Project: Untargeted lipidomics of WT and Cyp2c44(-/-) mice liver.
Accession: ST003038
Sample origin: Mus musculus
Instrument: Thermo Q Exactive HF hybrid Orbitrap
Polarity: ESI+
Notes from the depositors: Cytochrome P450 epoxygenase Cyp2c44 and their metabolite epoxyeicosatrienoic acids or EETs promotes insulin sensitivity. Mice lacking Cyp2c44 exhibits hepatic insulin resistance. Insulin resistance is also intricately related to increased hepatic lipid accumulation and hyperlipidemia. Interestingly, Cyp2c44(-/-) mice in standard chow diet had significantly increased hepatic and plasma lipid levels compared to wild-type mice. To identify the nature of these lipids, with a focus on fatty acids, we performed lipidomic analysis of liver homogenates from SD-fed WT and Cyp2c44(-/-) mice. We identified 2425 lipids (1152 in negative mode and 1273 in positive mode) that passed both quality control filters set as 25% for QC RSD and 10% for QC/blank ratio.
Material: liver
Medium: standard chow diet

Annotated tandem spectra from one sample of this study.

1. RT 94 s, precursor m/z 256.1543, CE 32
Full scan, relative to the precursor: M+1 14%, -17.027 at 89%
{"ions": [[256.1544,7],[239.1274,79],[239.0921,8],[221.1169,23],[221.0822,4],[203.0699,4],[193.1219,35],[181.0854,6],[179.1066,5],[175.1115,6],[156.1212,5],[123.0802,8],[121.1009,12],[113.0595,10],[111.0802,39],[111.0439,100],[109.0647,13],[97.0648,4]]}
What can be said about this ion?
Composition C13H22NO4+; not identified further.
Peak formulas, by exact mass: m/z 256.1544 precursor; m/z 239.1274 C13H19O4+ (NH3 lost); m/z 221.1169 C13H17O3+ (H2O + NH3 lost); m/z 193.1219 C12H17O2+ (CH5NO2 lost); m/z 181.0854 C10H13O3+ (C3H9NO lost); m/z 179.1066 C11H15O2+ (C2H7NO2 lost); m/z 175.1115 C12H15O+ (CH7NO3 lost); m/z 113.0595 C6H9O2+; m/z 111.0802 C7H11O+; m/z 111.0439 C6H7O2+; m/z 109.0647 C7H9O+

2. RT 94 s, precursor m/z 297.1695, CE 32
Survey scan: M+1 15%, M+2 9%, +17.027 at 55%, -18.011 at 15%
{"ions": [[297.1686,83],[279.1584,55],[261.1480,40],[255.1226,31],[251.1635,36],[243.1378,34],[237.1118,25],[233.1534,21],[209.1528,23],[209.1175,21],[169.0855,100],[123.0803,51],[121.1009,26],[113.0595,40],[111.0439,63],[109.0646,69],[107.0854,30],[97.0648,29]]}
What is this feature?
Composition C16H25O5+; not identified further.
Peak formulas, by exact mass: m/z 297.1686 precursor; m/z 279.1584 C16H23O4+ (H2O lost); m/z 261.1480 C16H21O3+ (2 H2O lost); m/z 255.1226 C13H19O5+ (C3H6 lost); m/z 251.1635 C15H23O3+ (CH2O2 lost); m/z 243.1378 C16H19O2+ (3 H2O lost); m/z 237.1118 C13H17O4+ (C3H8O lost); m/z 233.1534 C15H21O2+ (CH2O2 + H2O lost); m/z 209.1528 C13H21O2+ (C3H4O3 lost); m/z 209.1175 C12H17O3+ (C4H8O2 lost); m/z 169.0855 C9H13O3+; m/z 113.0595 C6H9O2+; m/z 111.0439 C6H7O2+; m/z 109.0646 C7H9O+; m/z 107.0854 C8H11+; m/z 97.0648 C6H9O+

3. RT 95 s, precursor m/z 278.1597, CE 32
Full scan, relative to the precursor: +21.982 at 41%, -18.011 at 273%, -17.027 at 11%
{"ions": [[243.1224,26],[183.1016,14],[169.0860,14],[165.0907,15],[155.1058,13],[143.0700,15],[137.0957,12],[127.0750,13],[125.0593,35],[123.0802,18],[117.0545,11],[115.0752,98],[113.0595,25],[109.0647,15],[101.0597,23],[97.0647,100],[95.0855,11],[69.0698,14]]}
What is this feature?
Unknown.

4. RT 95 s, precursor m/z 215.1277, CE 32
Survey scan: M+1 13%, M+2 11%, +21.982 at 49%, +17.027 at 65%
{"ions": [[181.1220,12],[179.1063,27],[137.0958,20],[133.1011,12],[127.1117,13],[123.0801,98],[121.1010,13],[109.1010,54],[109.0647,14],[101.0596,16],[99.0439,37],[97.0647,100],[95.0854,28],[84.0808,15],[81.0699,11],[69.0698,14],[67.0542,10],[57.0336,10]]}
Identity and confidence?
C11H19O4+ fits the precursor and fragments; [M+H]+ of C11H18O4. Structure not assigned.
Peak formulas, by exact mass: m/z 179.1063 C11H15O2+ (2 H2O lost); m/z 137.0958 C9H13O+ (C2H6O3 lost); m/z 133.1011 C10H13+ (CH6O4 lost); m/z 127.1117 C8H15O+ (C3H4O3 lost); m/z 109.1010 C8H13+; m/z 109.0647 C7H9O+; m/z 101.0596 C5H9O2+; m/z 99.0439 C5H7O2+; m/z 97.0647 C6H9O+; m/z 95.0854 C7H11+; m/z 81.0699 C6H9+; m/z 69.0698 C5H9+; m/z 67.0542 C5H7+; m/z 57.0336 C3H5O+

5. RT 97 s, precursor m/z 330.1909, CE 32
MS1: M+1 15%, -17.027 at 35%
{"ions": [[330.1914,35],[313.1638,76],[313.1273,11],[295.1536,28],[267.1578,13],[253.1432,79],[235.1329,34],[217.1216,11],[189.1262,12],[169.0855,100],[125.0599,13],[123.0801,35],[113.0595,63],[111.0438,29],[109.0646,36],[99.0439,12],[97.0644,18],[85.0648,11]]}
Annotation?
Ion C16H28NO6+, likely [M+NH4]+ of C16H24O6; structure open.
Peak formulas, by exact mass: m/z 330.1914 precursor; m/z 313.1638 C16H25O6+ (NH3 lost); m/z 295.1536 C16H23O5+ (H2O + NH3 lost); m/z 267.1578 C15H23O4+ (CH5NO2 lost); m/z 253.1432 C14H21O4+ (C2H7NO2 lost); m/z 235.1329 C14H19O3+ (C2H9NO3 lost); m/z 217.1216 C14H17O2+; m/z 189.1262 C13H17O+; m/z 169.0855 C9H13O3+; m/z 125.0599 C7H9O2+; m/z 113.0595 C6H9O2+; m/z 111.0438 C6H7O2+; m/z 109.0646 C7H9O+; m/z 99.0439 C5H7O2+; m/z 97.0644 C6H9O+; m/z 85.0648 C5H9O+

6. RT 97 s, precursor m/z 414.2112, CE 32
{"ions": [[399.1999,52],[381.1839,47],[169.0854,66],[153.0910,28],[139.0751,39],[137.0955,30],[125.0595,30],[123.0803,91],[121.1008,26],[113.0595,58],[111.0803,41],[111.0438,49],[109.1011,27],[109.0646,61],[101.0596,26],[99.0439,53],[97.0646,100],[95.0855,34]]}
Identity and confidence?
Composition C18H33NNaO8+; not identified further. Another ion of the same compound would help confirm this.
Peak formulas, by exact mass: m/z 169.0854 C9H13O3+; m/z 153.0910 C9H13O2+; m/z 139.0751 C8H11O2+; m/z 137.0955 C9H13O+; m/z 125.0595 C7H9O2+; m/z 113.0595 C6H9O2+; m/z 111.0803 C7H11O+; m/z 111.0438 C6H7O2+; m/z 109.1011 C8H13+; m/z 109.0646 C7H9O+; m/z 101.0596 C5H9O2+; m/z 99.0439 C5H7O2+; m/z 97.0646 C6H9O+; m/z 95.0855 C7H11+

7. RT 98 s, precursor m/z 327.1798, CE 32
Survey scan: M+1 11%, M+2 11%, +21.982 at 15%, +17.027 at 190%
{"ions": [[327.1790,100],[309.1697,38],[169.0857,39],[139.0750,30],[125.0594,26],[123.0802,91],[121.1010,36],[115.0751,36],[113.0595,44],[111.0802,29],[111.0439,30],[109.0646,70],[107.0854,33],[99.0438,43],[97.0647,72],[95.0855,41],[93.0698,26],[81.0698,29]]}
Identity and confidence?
Best ion formula, uncertain: C17H27O6+. Another ion of the same compound would help confirm this.
Peak formulas, by exact mass: m/z 327.1790 precursor; m/z 309.1697 C17H25O5+ (H2O lost); m/z 169.0857 C9H13O3+; m/z 139.0750 C8H11O2+; m/z 125.0594 C7H9O2+; m/z 115.0751 C6H11O2+; m/z 113.0595 C6H9O2+; m/z 111.0802 C7H11O+; m/z 111.0439 C6H7O2+; m/z 109.0646 C7H9O+; m/z 107.0854 C8H11+; m/z 99.0438 C5H7O2+; m/z 97.0647 C6H9O+; m/z 95.0855 C7H11+; m/z 93.0698 C7H9+; m/z 81.0698 C6H9+

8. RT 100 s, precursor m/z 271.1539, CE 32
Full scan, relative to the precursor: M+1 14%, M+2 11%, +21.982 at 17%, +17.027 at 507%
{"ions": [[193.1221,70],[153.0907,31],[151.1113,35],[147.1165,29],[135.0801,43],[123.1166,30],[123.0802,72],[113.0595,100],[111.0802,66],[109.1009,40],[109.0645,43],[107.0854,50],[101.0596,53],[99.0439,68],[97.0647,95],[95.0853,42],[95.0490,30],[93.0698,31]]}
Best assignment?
Ion C14H23O5+, likely [M+H]+ of C14H22O5; structure open.
Peak formulas, by exact mass: m/z 193.1221 C12H17O2+ (C2H6O3 lost); m/z 153.0907 C9H13O2+; m/z 151.1113 C10H15O+; m/z 147.1165 C11H15+; m/z 135.0801 C9H11O+; m/z 113.0595 C6H9O2+; m/z 111.0802 C7H11O+; m/z 109.1009 C8H13+; m/z 109.0645 C7H9O+; m/z 107.0854 C8H11+; m/z 101.0596 C5H9O2+; m/z 99.0439 C5H7O2+; m/z 97.0647 C6H9O+; m/z 95.0853 C7H11+; m/z 95.0490 C6H7O+; m/z 93.0698 C7H9+

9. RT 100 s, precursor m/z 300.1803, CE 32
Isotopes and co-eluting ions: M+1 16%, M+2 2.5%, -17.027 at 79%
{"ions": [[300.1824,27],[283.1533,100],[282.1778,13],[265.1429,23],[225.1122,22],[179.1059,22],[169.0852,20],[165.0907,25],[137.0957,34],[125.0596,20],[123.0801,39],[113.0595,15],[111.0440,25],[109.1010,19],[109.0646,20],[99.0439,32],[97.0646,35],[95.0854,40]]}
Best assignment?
Ion C15H26NO5+, likely [M+NH4]+ of C15H22O5; structure open.
Peak formulas, by exact mass: m/z 300.1824 precursor; m/z 283.1533 C15H23O5+ (NH3 lost); m/z 265.1429 C15H21O4+ (H2O + NH3 lost); m/z 225.1122 C12H17O4+ (C3H9NO lost); m/z 179.1059 C11H15O2+; m/z 169.0852 C9H13O3+; m/z 165.0907 C10H13O2+; m/z 137.0957 C9H13O+; m/z 125.0596 C7H9O2+; m/z 113.0595 C6H9O2+; m/z 111.0440 C6H7O2+; m/z 109.1010 C8H13+; m/z 109.0646 C7H9O+; m/z 99.0439 C5H7O2+; m/z 97.0646 C6H9O+; m/z 95.0854 C7H11+

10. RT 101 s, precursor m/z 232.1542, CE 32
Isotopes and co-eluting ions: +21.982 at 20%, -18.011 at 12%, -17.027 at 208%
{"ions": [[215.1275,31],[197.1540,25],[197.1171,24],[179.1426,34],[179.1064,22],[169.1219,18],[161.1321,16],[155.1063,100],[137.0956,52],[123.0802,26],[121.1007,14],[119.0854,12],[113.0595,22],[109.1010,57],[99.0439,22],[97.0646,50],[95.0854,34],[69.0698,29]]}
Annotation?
Ion C11H22NO4+, likely [M+NH4]+ of C11H18O4; structure open.
Peak formulas, by exact mass: m/z 215.1275 C11H19O4+ (NH3 lost); m/z 197.1171 C11H17O3+ (H2O + NH3 lost); m/z 179.1064 C11H15O2+ (2 H2O + NH3 lost); m/z 169.1219 C10H17O2+ (CH5NO2 lost); m/z 155.1063 C9H15O2+ (C2H7NO2 lost); m/z 137.0956 C9H13O+ (C2H9NO3 lost); m/z 119.0854 C9H11+; m/z 113.0595 C6H9O2+; m/z 109.1010 C8H13+; m/z 99.0439 C5H7O2+; m/z 97.0646 C6H9O+; m/z 95.0854 C7H11+; m/z 69.0698 C5H9+

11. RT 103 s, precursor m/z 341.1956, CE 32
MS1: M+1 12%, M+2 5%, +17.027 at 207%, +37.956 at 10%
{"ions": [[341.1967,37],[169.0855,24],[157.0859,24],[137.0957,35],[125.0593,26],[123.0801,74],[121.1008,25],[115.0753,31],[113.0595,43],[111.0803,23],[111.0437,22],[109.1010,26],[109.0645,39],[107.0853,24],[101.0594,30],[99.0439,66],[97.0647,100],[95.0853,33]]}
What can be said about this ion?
Best ion formula, uncertain: C18H29O6+.
Peak formulas, by exact mass: m/z 341.1967 precursor; m/z 169.0855 C9H13O3+; m/z 157.0859 C8H13O3+; m/z 137.0957 C9H13O+; m/z 125.0593 C7H9O2+; m/z 115.0753 C6H11O2+; m/z 113.0595 C6H9O2+; m/z 111.0803 C7H11O+; m/z 111.0437 C6H7O2+; m/z 109.1010 C8H13+; m/z 109.0645 C7H9O+; m/z 107.0853 C8H11+; m/z 101.0594 C5H9O2+; m/z 99.0439 C5H7O2+; m/z 97.0647 C6H9O+; m/z 95.0853 C7H11+

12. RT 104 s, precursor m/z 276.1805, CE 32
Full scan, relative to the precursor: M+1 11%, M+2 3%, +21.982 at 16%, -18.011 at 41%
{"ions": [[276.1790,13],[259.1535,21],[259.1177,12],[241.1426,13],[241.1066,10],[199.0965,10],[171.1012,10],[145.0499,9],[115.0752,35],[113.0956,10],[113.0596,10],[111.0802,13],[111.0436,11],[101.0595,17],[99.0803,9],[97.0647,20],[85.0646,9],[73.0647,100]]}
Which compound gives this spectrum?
Composition C13H26NO5+; not identified further.
Peak formulas, by exact mass: m/z 276.1790 precursor; m/z 259.1535 C13H23O5+ (NH3 lost); m/z 241.1426 C13H21O4+ (H2O + NH3 lost); m/z 199.0965 C10H15O4+ (C3H11NO lost); m/z 171.1012 C9H15O3+; m/z 145.0499 C6H9O4+; m/z 115.0752 C6H11O2+; m/z 113.0956 C7H13O+; m/z 113.0596 C6H9O2+; m/z 111.0802 C7H11O+; m/z 111.0436 C6H7O2+; m/z 101.0595 C5H9O2+; m/z 99.0803 C6H11O+; m/z 97.0647 C6H9O+; m/z 85.0646 C5H9O+; m/z 73.0647 C4H9O+

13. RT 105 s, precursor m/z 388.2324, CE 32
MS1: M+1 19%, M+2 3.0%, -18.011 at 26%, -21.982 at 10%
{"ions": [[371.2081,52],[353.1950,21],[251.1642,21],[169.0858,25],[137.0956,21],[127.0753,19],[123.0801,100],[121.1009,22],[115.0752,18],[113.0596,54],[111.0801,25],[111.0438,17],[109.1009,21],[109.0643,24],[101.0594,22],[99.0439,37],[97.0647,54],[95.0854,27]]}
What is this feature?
Best ion formula, uncertain: C19H34NO7+.
Peak formulas, by exact mass: m/z 371.2081 C19H31O7+ (NH3 lost); m/z 353.1950 C19H29O6+ (H2O + NH3 lost); m/z 251.1642 C15H23O3+; m/z 169.0858 C9H13O3+; m/z 137.0956 C9H13O+; m/z 127.0753 C7H11O2+; m/z 115.0752 C6H11O2+; m/z 113.0596 C6H9O2+; m/z 111.0801 C7H11O+; m/z 111.0438 C6H7O2+; m/z 109.1009 C8H13+; m/z 109.0643 C7H9O+; m/z 101.0594 C5H9O2+; m/z 99.0439 C5H7O2+; m/z 97.0647 C6H9O+; m/z 95.0854 C7H11+

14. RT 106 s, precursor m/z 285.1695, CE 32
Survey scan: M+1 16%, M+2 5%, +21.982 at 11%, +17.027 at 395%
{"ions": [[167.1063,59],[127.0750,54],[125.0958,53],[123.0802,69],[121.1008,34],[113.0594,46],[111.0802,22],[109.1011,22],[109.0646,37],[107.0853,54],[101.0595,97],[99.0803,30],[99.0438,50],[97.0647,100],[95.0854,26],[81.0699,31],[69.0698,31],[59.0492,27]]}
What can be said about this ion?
Ion C15H25O5+, likely [M+H]+ of C15H24O5; structure open.
Peak formulas, by exact mass: m/z 167.1063 C10H15O2+; m/z 127.0750 C7H11O2+; m/z 125.0958 C8H13O+; m/z 113.0594 C6H9O2+; m/z 111.0802 C7H11O+; m/z 109.1011 C8H13+; m/z 109.0646 C7H9O+; m/z 107.0853 C8H11+; m/z 101.0595 C5H9O2+; m/z 99.0803 C6H11O+; m/z 99.0438 C5H7O2+; m/z 97.0647 C6H9O+; m/z 95.0854 C7H11+; m/z 81.0699 C6H9+; m/z 69.0698 C5H9+; m/z 59.0492 C3H7O+

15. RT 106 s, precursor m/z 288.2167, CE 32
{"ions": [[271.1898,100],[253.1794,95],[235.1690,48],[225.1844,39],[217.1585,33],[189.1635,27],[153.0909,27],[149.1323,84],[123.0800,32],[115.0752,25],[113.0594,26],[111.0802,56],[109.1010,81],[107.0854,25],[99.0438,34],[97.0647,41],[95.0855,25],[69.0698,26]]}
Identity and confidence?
Ion C15H30NO4+, likely [M+NH4]+ of C15H26O4; structure open.
Peak formulas, by exact mass: m/z 271.1898 C15H27O4+ (NH3 lost); m/z 253.1794 C15H25O3+ (H2O + NH3 lost); m/z 235.1690 C15H23O2+ (2 H2O + NH3 lost); m/z 225.1844 C14H25O2+ (CH5NO2 lost); m/z 217.1585 C15H21O+ (H9NO3 lost); m/z 189.1635 C14H21+ (CH9NO4 lost); m/z 153.0909 C9H13O2+; m/z 149.1323 C11H17+; m/z 115.0752 C6H11O2+; m/z 113.0594 C6H9O2+; m/z 111.0802 C7H11O+; m/z 109.1010 C8H13+; m/z 107.0854 C8H11+; m/z 99.0438 C5H7O2+; m/z 97.0647 C6H9O+; m/z 95.0855 C7H11+; m/z 69.0698 C5H9+

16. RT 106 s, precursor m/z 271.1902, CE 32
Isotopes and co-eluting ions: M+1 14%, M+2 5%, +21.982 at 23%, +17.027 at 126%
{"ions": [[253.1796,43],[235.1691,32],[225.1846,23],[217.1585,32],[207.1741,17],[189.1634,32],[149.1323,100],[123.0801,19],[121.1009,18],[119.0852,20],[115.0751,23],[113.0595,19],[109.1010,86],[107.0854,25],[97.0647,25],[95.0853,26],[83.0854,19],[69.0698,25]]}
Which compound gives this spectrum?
Composition C15H27O4+; not identified further.
Peak formulas, by exact mass: m/z 253.1796 C15H25O3+ (H2O lost); m/z 235.1691 C15H23O2+ (2 H2O lost); m/z 225.1846 C14H25O2+ (CH2O2 lost); m/z 217.1585 C15H21O+ (3 H2O lost); m/z 207.1741 C14H23O+ (CH2O2 + H2O lost); m/z 189.1634 C14H21+ (CH6O4 lost); m/z 149.1323 C11H17+; m/z 119.0852 C9H11+; m/z 115.0751 C6H11O2+; m/z 113.0595 C6H9O2+; m/z 109.1010 C8H13+; m/z 107.0854 C8H11+; m/z 97.0647 C6H9O+; m/z 95.0853 C7H11+; m/z 83.0854 C6H11+; m/z 69.0698 C5H9+

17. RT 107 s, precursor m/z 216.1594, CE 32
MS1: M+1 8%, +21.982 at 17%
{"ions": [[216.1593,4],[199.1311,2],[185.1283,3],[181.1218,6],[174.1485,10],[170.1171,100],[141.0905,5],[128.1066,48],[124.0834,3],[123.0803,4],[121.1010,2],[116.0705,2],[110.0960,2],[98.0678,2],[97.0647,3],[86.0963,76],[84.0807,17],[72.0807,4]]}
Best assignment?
Best structure, with high confidence: Ethyl 3-(N-butylacetamido)propionate, CCCCN(CCC(=O)OCC)C(C)=O (C11H21NO3, [M+H]+). Class: Carboxylic acids and derivatives.
Peak formulas, by exact mass: m/z 216.1593 precursor; m/z 181.1218 C11H17O2+ (H2O + NH3 lost); m/z 174.1485 C9H20NO2+ (C2H2O lost); m/z 170.1171 C9H16NO2+ (C2H6O lost); m/z 141.0905 C8H13O2+ (C3H9NO lost); m/z 128.1066 C7H14NO+ from *CN(CCCC)C(C)=O; m/z 86.0963 C5H12N+; m/z 84.0807 C5H10N+; m/z 72.0807 C4H10N+
Possible structures for C11H21NO3 [M+H]+ (probability): 0.94 Ethyl 3-(N-butylacetamido)propionate, CCCCN(CCC(=O)OCC)C(C)=O; 0.06 not listed

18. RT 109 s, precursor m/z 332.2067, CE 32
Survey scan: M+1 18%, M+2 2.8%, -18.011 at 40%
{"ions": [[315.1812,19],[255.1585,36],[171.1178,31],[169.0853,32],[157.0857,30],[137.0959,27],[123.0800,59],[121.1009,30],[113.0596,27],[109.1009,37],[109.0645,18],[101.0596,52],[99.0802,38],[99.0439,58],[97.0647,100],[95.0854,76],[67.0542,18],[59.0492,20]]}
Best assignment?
Composition C16H30NO6+; not identified further.
Peak formulas, by exact mass: m/z 315.1812 C16H27O6+ (NH3 lost); m/z 255.1585 C14H23O4+ (C2H7NO2 lost); m/z 169.0853 C9H13O3+; m/z 157.0857 C8H13O3+; m/z 137.0959 C9H13O+; m/z 113.0596 C6H9O2+; m/z 109.1009 C8H13+; m/z 109.0645 C7H9O+; m/z 101.0596 C5H9O2+; m/z 99.0802 C6H11O+; m/z 99.0439 C5H7O2+; m/z 97.0647 C6H9O+; m/z 95.0854 C7H11+; m/z 67.0542 C5H7+; m/z 59.0492 C3H7O+

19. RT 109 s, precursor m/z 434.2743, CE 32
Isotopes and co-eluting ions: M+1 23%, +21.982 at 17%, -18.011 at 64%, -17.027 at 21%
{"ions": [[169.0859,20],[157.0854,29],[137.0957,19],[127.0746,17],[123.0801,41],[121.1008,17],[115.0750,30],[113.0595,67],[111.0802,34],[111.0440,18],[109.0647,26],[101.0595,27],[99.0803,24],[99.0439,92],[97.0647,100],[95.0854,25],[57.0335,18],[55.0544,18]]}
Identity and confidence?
Ion C21H40NO8+, likely [M+NH4]+ of C21H36O8; structure open.
Peak formulas, by exact mass: m/z 169.0859 C9H13O3+; m/z 157.0854 C8H13O3+; m/z 137.0957 C9H13O+; m/z 127.0746 C7H11O2+; m/z 115.0750 C6H11O2+; m/z 113.0595 C6H9O2+; m/z 111.0802 C7H11O+; m/z 111.0440 C6H7O2+; m/z 109.0647 C7H9O+; m/z 101.0595 C5H9O2+; m/z 99.0803 C6H11O+; m/z 99.0439 C5H7O2+; m/z 97.0647 C6H9O+; m/z 95.0854 C7H11+; m/z 57.0335 C3H5O+; m/z 55.0544 C4H7+

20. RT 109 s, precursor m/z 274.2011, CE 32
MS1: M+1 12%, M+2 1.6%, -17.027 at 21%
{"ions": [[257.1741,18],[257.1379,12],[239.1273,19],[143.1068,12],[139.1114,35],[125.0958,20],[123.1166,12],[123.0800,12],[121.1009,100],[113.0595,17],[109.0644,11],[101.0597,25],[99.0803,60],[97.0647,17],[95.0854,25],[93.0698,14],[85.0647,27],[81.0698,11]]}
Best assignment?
Composition C14H28NO4+; not identified further.
Peak formulas, by exact mass: m/z 257.1741 C14H25O4+ (NH3 lost); m/z 143.1068 C8H15O2+; m/z 139.1114 C9H15O+; m/z 125.0958 C8H13O+; m/z 113.0595 C6H9O2+; m/z 109.0644 C7H9O+; m/z 101.0597 C5H9O2+; m/z 99.0803 C6H11O+; m/z 97.0647 C6H9O+; m/z 95.0854 C7H11+; m/z 93.0698 C7H9+; m/z 85.0647 C5H9O+; m/z 81.0698 C6H9+

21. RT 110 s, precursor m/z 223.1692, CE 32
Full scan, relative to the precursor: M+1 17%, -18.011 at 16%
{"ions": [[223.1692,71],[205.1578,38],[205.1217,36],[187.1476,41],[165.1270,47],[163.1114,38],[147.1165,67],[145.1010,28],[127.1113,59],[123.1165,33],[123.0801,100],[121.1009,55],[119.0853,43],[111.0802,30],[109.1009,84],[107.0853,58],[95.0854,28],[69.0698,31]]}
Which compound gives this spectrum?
Composition C14H23O2+; not identified further.
Peak formulas, by exact mass: m/z 223.1692 precursor; m/z 205.1578 C14H21O+ (H2O lost); m/z 187.1476 C14H19+ (2 H2O lost); m/z 165.1270 C11H17O+ (C3H6O lost); m/z 163.1114 C11H15O+ (C3H8O lost); m/z 147.1165 C11H15+ (C3H8O2 lost); m/z 145.1010 C11H13+ (C3H10O2 lost); m/z 127.1113 C8H15O+ (C6H8O lost); m/z 119.0853 C9H11+; m/z 111.0802 C7H11O+; m/z 109.1009 C8H13+; m/z 107.0853 C8H11+; m/z 95.0854 C7H11+; m/z 69.0698 C5H9+

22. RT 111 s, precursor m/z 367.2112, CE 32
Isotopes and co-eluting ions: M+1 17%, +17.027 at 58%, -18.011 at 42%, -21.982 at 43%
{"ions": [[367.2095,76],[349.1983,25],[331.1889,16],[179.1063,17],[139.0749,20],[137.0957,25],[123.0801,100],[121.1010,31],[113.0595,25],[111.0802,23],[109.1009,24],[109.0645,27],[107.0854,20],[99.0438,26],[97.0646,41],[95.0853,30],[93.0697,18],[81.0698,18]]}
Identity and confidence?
Best ion formula, uncertain: C20H31O6+.
Peak formulas, by exact mass: m/z 367.2095 precursor; m/z 349.1983 C20H29O5+ (H2O lost); m/z 331.1889 C20H27O4+ (2 H2O lost); m/z 179.1063 C11H15O2+; m/z 139.0749 C8H11O2+; m/z 137.0957 C9H13O+; m/z 113.0595 C6H9O2+; m/z 111.0802 C7H11O+; m/z 109.1009 C8H13+; m/z 109.0645 C7H9O+; m/z 107.0854 C8H11+; m/z 99.0438 C5H7O2+; m/z 97.0646 C6H9O+; m/z 95.0853 C7H11+; m/z 93.0697 C7H9+; m/z 81.0698 C6H9+

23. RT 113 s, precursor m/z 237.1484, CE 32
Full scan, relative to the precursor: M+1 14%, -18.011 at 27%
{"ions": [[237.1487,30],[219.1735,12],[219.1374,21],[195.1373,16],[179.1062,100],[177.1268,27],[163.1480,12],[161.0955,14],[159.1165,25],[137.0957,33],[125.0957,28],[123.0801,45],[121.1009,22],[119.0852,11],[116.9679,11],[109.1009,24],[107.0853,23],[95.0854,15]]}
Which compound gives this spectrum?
Ion C14H21O3+, likely [M+H]+ of C14H20O3; structure open.
Peak formulas, by exact mass: m/z 237.1487 precursor; m/z 219.1374 C14H19O2+ (H2O lost); m/z 195.1373 C12H19O2+ (C2H2O lost); m/z 179.1062 C11H15O2+ (C3H6O lost); m/z 177.1268 C12H17O+ (C2H4O2 lost); m/z 163.1480 C12H19+ (C2H2O3 lost); m/z 161.0955 C11H13O+ (C3H8O2 lost); m/z 159.1165 C12H15+ (C2H6O3 lost); m/z 137.0957 C9H13O+; m/z 125.0957 C8H13O+; m/z 119.0852 C9H11+; m/z 109.1009 C8H13+; m/z 107.0853 C8H11+; m/z 95.0854 C7H11+
Possible structures for C14H20O3 [M+H]+ (probability): 0.34 CC(=O)C=C(C)C12OOC(C=C1C)CC2(C)C; 0.06 CC(=O)C=C(C)C12OC1(C)C1OC1CC2(C)C; 0.04 CC(=O)CCCC(C)=CC1CC(C)=CC(=O)O1; 0.56 not listed

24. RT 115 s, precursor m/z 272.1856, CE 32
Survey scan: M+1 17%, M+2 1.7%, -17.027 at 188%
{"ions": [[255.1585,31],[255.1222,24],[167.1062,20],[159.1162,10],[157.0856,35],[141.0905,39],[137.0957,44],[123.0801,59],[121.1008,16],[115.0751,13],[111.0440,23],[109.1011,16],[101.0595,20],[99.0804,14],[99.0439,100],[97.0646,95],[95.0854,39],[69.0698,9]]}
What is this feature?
Composition C14H26NO4+; not identified further.
Peak formulas, by exact mass: m/z 255.1585 C14H23O4+ (NH3 lost); m/z 167.1062 C10H15O2+; m/z 159.1162 C12H15+; m/z 157.0856 C8H13O3+; m/z 141.0905 C8H13O2+; m/z 137.0957 C9H13O+; m/z 115.0751 C6H11O2+; m/z 111.0440 C6H7O2+; m/z 109.1011 C8H13+; m/z 101.0595 C5H9O2+; m/z 99.0804 C6H11O+; m/z 99.0439 C5H7O2+; m/z 97.0646 C6H9O+; m/z 95.0854 C7H11+; m/z 69.0698 C5H9+

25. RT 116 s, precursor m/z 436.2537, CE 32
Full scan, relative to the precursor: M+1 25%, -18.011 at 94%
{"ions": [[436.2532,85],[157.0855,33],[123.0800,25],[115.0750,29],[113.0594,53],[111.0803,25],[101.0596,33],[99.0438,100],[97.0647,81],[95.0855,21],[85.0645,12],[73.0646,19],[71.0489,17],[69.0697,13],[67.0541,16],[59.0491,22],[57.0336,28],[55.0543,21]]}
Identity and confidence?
Ion C20H38NO9+, likely [M+NH4]+ of C20H34O9; structure open.
Peak formulas, by exact mass: m/z 436.2532 precursor; m/z 157.0855 C8H13O3+; m/z 115.0750 C6H11O2+; m/z 113.0594 C6H9O2+; m/z 111.0803 C7H11O+; m/z 101.0596 C5H9O2+; m/z 99.0438 C5H7O2+; m/z 97.0647 C6H9O+; m/z 95.0855 C7H11+; m/z 85.0645 C5H9O+; m/z 73.0646 C4H9O+; m/z 71.0489 C4H7O+; m/z 69.0697 C5H9+; m/z 67.0541 C5H7+; m/z 59.0491 C3H7O+; m/z 57.0336 C3H5O+; m/z 55.0543 C4H7+

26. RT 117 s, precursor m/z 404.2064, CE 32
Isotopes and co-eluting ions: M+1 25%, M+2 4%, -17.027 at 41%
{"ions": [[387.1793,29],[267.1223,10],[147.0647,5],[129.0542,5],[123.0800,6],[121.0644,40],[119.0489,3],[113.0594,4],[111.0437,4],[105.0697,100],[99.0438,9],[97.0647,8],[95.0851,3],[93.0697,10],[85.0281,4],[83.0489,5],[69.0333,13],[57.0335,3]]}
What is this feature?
Ion C22H30NO6+, likely [M+NH4]+ of C22H26O6; structure open.
Peak formulas, by exact mass: m/z 387.1793 C22H27O6+ (NH3 lost); m/z 267.1223 C14H19O5+; m/z 147.0647 C6H11O4+; m/z 129.0542 C6H9O3+; m/z 121.0644 C8H9O+; m/z 105.0697 C8H9+; m/z 99.0438 C5H7O2+; m/z 97.0647 C6H9O+; m/z 93.0697 C7H9+; m/z 83.0489 C5H7O+; m/z 69.0333 C4H5O+
Possible structures for C22H26O6 [M+NH4]+ (probability): 0.47 Cc1ccc(C2OC3COC(c4ccc(C)cc4)OC3C(C(O)CO)O2)cc1; 0.06 Cc1cccc(C2OC3COC(c4cccc(C)c4)OC3C(C(O)CO)O2)c1; 0.05 Cc1ccccc1C1OC2COC(c3ccccc3C)OC2C(C(O)CO)O1; 0.04 Cc1ccc(C2OCC(C3OC(c4ccc(C)cc4)OC3C(O)CO)O2)cc1; 0.38 not listed

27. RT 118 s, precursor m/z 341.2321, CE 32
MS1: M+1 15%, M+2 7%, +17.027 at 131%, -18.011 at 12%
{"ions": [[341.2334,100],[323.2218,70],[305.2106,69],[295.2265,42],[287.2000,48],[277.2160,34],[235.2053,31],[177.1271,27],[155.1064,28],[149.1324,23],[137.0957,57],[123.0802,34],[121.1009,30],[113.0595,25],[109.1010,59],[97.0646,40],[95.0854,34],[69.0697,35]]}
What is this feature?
Composition C19H33O5+; not identified further.
Peak formulas, by exact mass: m/z 341.2334 precursor; m/z 323.2218 C19H31O4+ (H2O lost); m/z 305.2106 C19H29O3+ (2 H2O lost); m/z 295.2265 C18H31O3+ (CH2O2 lost); m/z 287.2000 C19H27O2+ (3 H2O lost); m/z 277.2160 C18H29O2+ (CH2O2 + H2O lost); m/z 235.2053 C16H27O+; m/z 177.1271 C12H17O+; m/z 155.1064 C9H15O2+; m/z 149.1324 C11H17+; m/z 137.0957 C9H13O+; m/z 113.0595 C6H9O2+; m/z 109.1010 C8H13+; m/z 97.0646 C6H9O+; m/z 95.0854 C7H11+; m/z 69.0697 C5H9+

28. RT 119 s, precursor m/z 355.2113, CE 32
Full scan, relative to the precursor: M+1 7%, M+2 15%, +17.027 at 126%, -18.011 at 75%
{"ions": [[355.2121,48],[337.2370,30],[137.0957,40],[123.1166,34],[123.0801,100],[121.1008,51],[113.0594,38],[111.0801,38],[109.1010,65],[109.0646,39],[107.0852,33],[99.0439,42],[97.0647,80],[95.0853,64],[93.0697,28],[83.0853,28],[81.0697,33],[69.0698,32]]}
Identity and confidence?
Composition C19H31O6+; not identified further.
Peak formulas, by exact mass: m/z 355.2121 precursor; m/z 137.0957 C9H13O+; m/z 113.0594 C6H9O2+; m/z 111.0801 C7H11O+; m/z 109.1010 C8H13+; m/z 109.0646 C7H9O+; m/z 107.0852 C8H11+; m/z 99.0439 C5H7O2+; m/z 97.0647 C6H9O+; m/z 95.0853 C7H11+; m/z 93.0697 C7H9+; m/z 83.0853 C6H11+; m/z 81.0697 C6H9+; m/z 69.0698 C5H9+

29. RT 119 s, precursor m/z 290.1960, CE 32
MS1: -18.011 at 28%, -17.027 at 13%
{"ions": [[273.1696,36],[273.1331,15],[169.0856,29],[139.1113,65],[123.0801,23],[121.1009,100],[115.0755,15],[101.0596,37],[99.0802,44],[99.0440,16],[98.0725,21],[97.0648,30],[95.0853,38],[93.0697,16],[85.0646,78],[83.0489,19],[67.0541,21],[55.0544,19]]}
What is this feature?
Ion C14H28NO5+, likely [M+NH4]+ of C14H24O5; structure open.
Peak formulas, by exact mass: m/z 273.1696 C14H25O5+ (NH3 lost); m/z 139.1113 C9H15O+; m/z 115.0755 C6H11O2+; m/z 101.0596 C5H9O2+; m/z 99.0802 C6H11O+; m/z 99.0440 C5H7O2+; m/z 97.0648 C6H9O+; m/z 95.0853 C7H11+; m/z 93.0697 C7H9+; m/z 85.0646 C5H9O+; m/z 83.0489 C5H7O+; m/z 67.0541 C5H7+; m/z 55.0544 C4H7+
